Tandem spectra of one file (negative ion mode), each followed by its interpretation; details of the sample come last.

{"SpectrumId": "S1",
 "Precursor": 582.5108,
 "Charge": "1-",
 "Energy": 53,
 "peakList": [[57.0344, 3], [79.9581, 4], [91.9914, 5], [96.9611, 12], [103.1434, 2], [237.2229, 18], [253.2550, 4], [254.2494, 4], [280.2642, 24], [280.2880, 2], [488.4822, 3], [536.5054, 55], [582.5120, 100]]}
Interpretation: Composition C35H68NO5-; not identified further. Likely class: Sphingolipids. Eluted at 54 s.
Annotated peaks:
- 57.0344 = C3H5O-
- 237.2229 = C16H29O-
- 254.2494 = C16H32NO-
- 280.2642 = C18H34NO-
- 536.5054 = C34H66NO3- loss of CH2O2
- 582.5120 = C35H68NO5- (precursor)

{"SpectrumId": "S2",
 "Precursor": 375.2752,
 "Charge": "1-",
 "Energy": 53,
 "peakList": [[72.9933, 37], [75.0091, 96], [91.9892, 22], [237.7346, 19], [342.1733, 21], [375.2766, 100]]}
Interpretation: Composition C20H39O6-; not identified further. Eluted at 85 s.
Annotated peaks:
- 72.9933 = C2HO3-
- 75.0091 = C2H3O3-
- 375.2766 = C20H39O6- (precursor)

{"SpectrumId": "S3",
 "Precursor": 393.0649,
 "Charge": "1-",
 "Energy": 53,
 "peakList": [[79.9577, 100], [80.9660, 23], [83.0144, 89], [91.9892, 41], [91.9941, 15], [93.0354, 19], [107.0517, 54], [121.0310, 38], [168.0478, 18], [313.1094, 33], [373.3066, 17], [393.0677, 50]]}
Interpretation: C18H17O8S-; most likely C18H18O8S as [M-H]-. No structure assigned. Likely class: Furanoid lignans. Eluted at 94 s.
Annotated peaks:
- 80.9660 = HO3S-
- 83.0144 = C4H3O2-
- 93.0354 = C6H5O-
- 313.1094 = C18H17O5- loss of SO3
- 393.0677 = C18H17O8S- (precursor)

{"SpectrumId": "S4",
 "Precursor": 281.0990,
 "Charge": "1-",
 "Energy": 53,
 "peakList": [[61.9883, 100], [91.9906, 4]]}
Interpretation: Composition C9H17N2O8-; not identified further. Eluted at 101 s.

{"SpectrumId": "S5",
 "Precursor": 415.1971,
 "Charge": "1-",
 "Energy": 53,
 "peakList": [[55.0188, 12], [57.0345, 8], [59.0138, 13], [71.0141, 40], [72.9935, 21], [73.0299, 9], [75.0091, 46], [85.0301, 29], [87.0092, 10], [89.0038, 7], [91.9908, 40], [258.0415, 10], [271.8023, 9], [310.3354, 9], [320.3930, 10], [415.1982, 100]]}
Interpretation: C20H31O9-; most likely C20H32O9 as [M-H]-. No structure assigned. Eluted at 151 s.
Annotated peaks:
- 55.0188 = C3H3O-
- 57.0345 = C3H5O-
- 59.0138 = C2H3O2-
- 71.0141 = C3H3O2-
- 72.9935 = C2HO3-
- 73.0299 = C3H5O2-
- 75.0091 = C2H3O3-
- 85.0301 = C4H5O2-
- 87.0092 = C3H3O3-
- 415.1982 = C20H31O9- (precursor)

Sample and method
Organism or sample type: Mus musculus
Instrument: Thermo Q Exactive Orbitrap
Material: duodenum intestinal content
Treatment: intracerebroventricular leptin
Dose: 3 µg per mouse
Time: 4 h after injection
Sample: chromatography: HILIC; Merck SeQuant ZIC-HILIC (150 x 2.1 mm, 5 µm); treatment group: Leptin
Study: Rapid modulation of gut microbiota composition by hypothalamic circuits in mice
